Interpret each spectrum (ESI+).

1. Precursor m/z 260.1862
85.0650 2
95.0883 3
107.0863 3
125.0949 3
127.0724 3
133.0987 5
137.0934 9
149.0951 3
151.0763 3
165.1277 9 C11H17O+ (C2H9NO3 lost)
167.1039 3
169.0821 3
179.0429 3
185.0483 2
189.1263 3
189.1440 4
197.1167 4
207.0998 3
207.1371 46 C13H19O2+ (2 H2O + NH3 lost)
208.1393 6
215.1299 3
225.1484 100 C13H21O3+ (H2O + NH3 lost)
225.2036 3
226.1567 23
227.1638 11
243.1579 8 C13H23O4+ (NH3 lost)
252.1579 3
258.1820 3
Interpretation: C13H26NO4+; most likely C13H22O4 as [M+NH4]+. No structure assigned. RT 3.2 min.

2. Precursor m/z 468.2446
95.0486 7 C6H7O+
111.0442 8 C6H7O2+
125.0594 9 C7H9O2+
127.0756 9 C7H11O2+
155.0712 40 C8H11O3+
157.1259 9
173.0812 41 C8H13O4+
174.0849 7
217.1077 100 C10H17O5+
235.1112 10 C17H15O+
261.1314 20 C12H21O6+
309.1659 7
323.1729 11 C17H25NO5+•
335.1923 7
345.1572 20
351.1826 10 C19H27O6+ (CH11NO5 lost)
352.1861 8
389.1807 16 C18H29O9+ (C2H9NO2 lost)
390.1916 8
391.2079 7
433.2075 51 C20H33O10+ (H2O + NH3 lost)
434.2128 14
449.2718 7
451.2147 18 C20H35O11+ (NH3 lost)
451.2651 16
452.2177 8
465.2456 20
466.2496 20
Interpretation: C20H38NO11+; most likely C20H34O11 as [M+NH4]+. No structure assigned. Class: Carboxylic acids and derivatives. RT 3.6 min.
Chance of each structure for C20H34O11 [M+NH4]+: O=C(O)CCCCC(=O)OCCOCCOC(=O)CCCCC(=O)OCCOCCO (in silico), p=6% | O=C(O)CCCCC(=O)OCCOCCOCCOCCOC(=O)CCCCC(=O)O, p=4% | other, p=90%

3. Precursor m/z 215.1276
91.0536 6 C7H7+ (C4H12O4 lost)
95.0851 6 C7H11+ (C4H8O4 lost)
99.0451 8 C5H7O2+ (C6H12O2 lost)
107.0844 9 C8H11+ (C3H8O4 lost)
109.1012 24 C8H13+ (C3H6O4 lost)
110.1064 5
113.0602 7 C6H9O2+ (C5H10O2 lost)
123.0750 4
123.1136 12
125.0640 6
133.1006 42 C10H13+ (CH6O4 lost)
134.1052 9
137.0961 12 C9H13O+ (C2H6O3 lost)
141.0662 8
145.0682 8
151.1115 46 C10H15O+ (CH2O2 + H2O lost)
152.1160 5
155.1034 6
163.0702 5
169.1231 35 C10H17O2+ (CH2O2 lost)
170.1513 7
173.0925 7
179.1088 9
180.1456 5
196.0975 6
197.0524 5
197.1138 12
215.1261 100 C11H19O4+ (precursor)
Interpretation: C11H19O4+; most likely C11H18O4 as [M+H]+. No structure assigned. RT 3.9 min.

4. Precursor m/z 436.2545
99.0434 8 C5H7O2+
101.0583 5
167.0716 6
175.0952 6 C8H15O4+
189.1158 22 C12H15NO+•
193.1245 10
209.0801 8 C11H13O4+
213.1110 36 C11H17O4+
227.1288 55 C12H19O4+
231.1212 30 C11H19O5+
232.1269 5
245.1385 35 C12H21O5+ (C8H17NO4 lost)
255.0744 5
293.1370 5
295.1967 6
319.1565 7
373.1851 5 C18H29O8+ (C2H9NO lost)
377.2295 14
383.2027 22
399.2520 6
401.2172 100 C20H33O8+ (H2O + NH3 lost)
402.2249 23 C20H34O8+•
403.2263 6
417.2598 21
419.2273 9 C20H35O9+ (NH3 lost)
419.2943 5
434.2146 22
434.2610 19
Interpretation: Ion formula C20H38NO9+; adduct and structure open. Class: Glycerolipids. RT 4.3 min.

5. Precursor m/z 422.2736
97.1020 5 C7H13+
107.0836 5
125.0949 10 C8H13O+
137.0981 3
157.0831 3
171.1037 8
189.1135 21 C12H15NO+•
217.1429 33 C11H21O4+
218.1459 7
227.1272 16 C12H19O4+ (C8H21NO4 lost)
228.1301 5
229.1409 3
237.1505 3
245.1384 53 C12H21O5+ (C8H19NO3 lost)
246.1404 6
285.1682 4
369.2250 19 C20H33O6+ (2 H2O + NH3 lost)
370.2296 5
384.2072 4
387.2377 100 C20H35O7+ (H2O + NH3 lost)
388.2434 26
389.2432 3
402.2179 5
403.2343 3
405.2513 7
406.2560 3
407.2961 6
420.2433 9
Interpretation: Ion formula C20H40NO8+; adduct and structure open. Class: Fatty Acyls. RT 4.3 min.

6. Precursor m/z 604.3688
125.0931 17
171.1017 18 C9H15O3+
189.1106 31 C9H17O4+
227.1295 100 C15H17NO+•
228.1297 14
229.1493 11
245.1405 15 C15H19NO2+•
337.1034 46
381.2256 20 C21H33O6+
387.2357 17 C20H35O7+
397.2194 42 C21H33O7+
398.2275 9
399.2371 76 C21H35O7+
400.2425 15
409.2541 10
415.2312 58 C21H35O8+ (C9H19NO3 lost)
416.2380 15 C21H36O8+•
417.2260 11
551.3223 19 C30H47O9+ (2 H2O + NH3 lost)
567.3906 12
569.3301 72 C30H49O10+ (H2O + NH3 lost)
570.3375 38 C30H50O10+•
585.3279 14
586.3640 11
587.3354 15
601.3809 22
602.3735 17
604.3768 37
Interpretation: Ion formula C30H54NO11+; adduct and structure open. RT 5.8 min.

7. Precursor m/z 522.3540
93.0669 3
106.0495 2
107.0835 3
109.0611 2
115.0758 2
127.0751 3
143.1071 4
151.1104 2
179.1091 2
184.0734 100 C5H15NO4P+
185.0772 5
209.1126 2
217.1299 3
337.2002 2
339.2893 4
340.2953 2
343.2480 3
361.2390 2
365.1377 2
469.3233 3
471.3377 3
503.3383 3
504.3340 4
505.3099 2
505.3445 2
519.3301 5
520.3348 12
522.3535 51 C26H53NO7P+ (precursor)
Interpretation: Ion formula C26H53NO7P+; adduct and structure open. Class: Glycerophospholipids. RT 6.2 min.

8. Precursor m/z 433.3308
105.0711 16
109.1051 17
121.1017 18 C9H13+
125.0597 18 C7H9O2+
143.0724 17
145.1002 34 C11H13+
161.1349 19
163.1106 32 C11H15O+
165.1293 17
189.1606 33
211.1472 17 C16H19+
219.1279 17
246.2285 17
263.2377 18 C18H31O+ (C9H14O3 lost)
271.2036 17 C19H27O+ (C8H18O3 lost)
285.2217 20 C20H29O+ (C7H16O3 lost)
303.2343 17
305.2457 85 C20H33O2+ (C7H12O2 lost)
369.3124 27 C26H41O+ (CH2O2 + H2O lost)
371.3394 19
373.3120 37 C25H41O2+ (C2H4O2 lost)
379.2931 38
397.3126 60 C27H41O2+ (2 H2O lost)
399.3147 22
415.3230 100 C27H43O3+ (H2O lost)
416.3254 43
431.2654 24
433.3322 71 C27H45O4+ (precursor)
Interpretation: Ion formula C27H45O4+; adduct and structure open. RT 7.3 min.

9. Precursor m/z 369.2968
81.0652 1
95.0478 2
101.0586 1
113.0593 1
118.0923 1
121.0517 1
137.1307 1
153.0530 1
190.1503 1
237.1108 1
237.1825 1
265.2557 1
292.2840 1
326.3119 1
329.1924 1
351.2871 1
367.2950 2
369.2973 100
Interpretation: Not annotated. RT 7.6 min.

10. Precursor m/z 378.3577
89.0589 7
95.0842 4
107.0860 5 C8H11+
114.1332 4
125.0565 4
133.0692 4
133.0847 10
151.0959 79 C6H15O4+
151.1346 9
152.0987 4
161.0952 5
169.0994 4
173.1345 4
179.1062 12
180.1137 7
209.1124 5
224.1567 4
239.2367 4
277.2614 4
299.3054 4
300.3175 4
333.2939 4
357.1908 8
359.3005 6
361.3296 100 C21H45O4+ (NH3 lost)
362.2441 4
362.3365 22
376.3261 4
Interpretation: C21H48NO4+; most likely C21H44O4 as [M+NH4]+. No structure assigned. RT 8.0 min.
Chance of each structure for C21H44O4 [M+NH4]+: 2-[2-(2-pentadecoxyethoxy)ethoxy]ethanol, CCCCCCCCCCCCCCCOCCOCCOCCO, p=30% | CC(C)CCCCCCCCCCCCOCCOCCOCCO (in silico), p=3% | other, p=67%

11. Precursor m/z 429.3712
93.0702 1 C7H9+
117.0883 1
123.1180 1 C9H15+
127.0741 4 C7H11O2+
157.0983 1
159.1168 1 C12H15+
161.0969 2 C11H13O+
171.1143 1
175.1123 4 C12H15O+
177.1619 1
185.1349 1
207.2109 1 C15H27+
211.1456 1
213.1588 2
215.1441 1 C15H19O+
229.1619 2
247.2409 2 C18H31+ (C11H18O2 lost)
299.2481 1
303.2664 1 C21H35O+ (C8H14O lost)
329.2866 1
369.3254 1
387.2333 2
393.3502 3 C29H45+ (2 H2O lost)
411.3628 6 C29H47O+ (H2O lost)
412.3590 2
413.3751 2
427.2768 1
429.3728 100 C29H49O2+ (precursor)
Interpretation: Ion formula C29H49O2+; adduct and structure open. RT 9.1 min.

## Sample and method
Source given for the study: Homo sapiens
Acquired on: maXis
Preparation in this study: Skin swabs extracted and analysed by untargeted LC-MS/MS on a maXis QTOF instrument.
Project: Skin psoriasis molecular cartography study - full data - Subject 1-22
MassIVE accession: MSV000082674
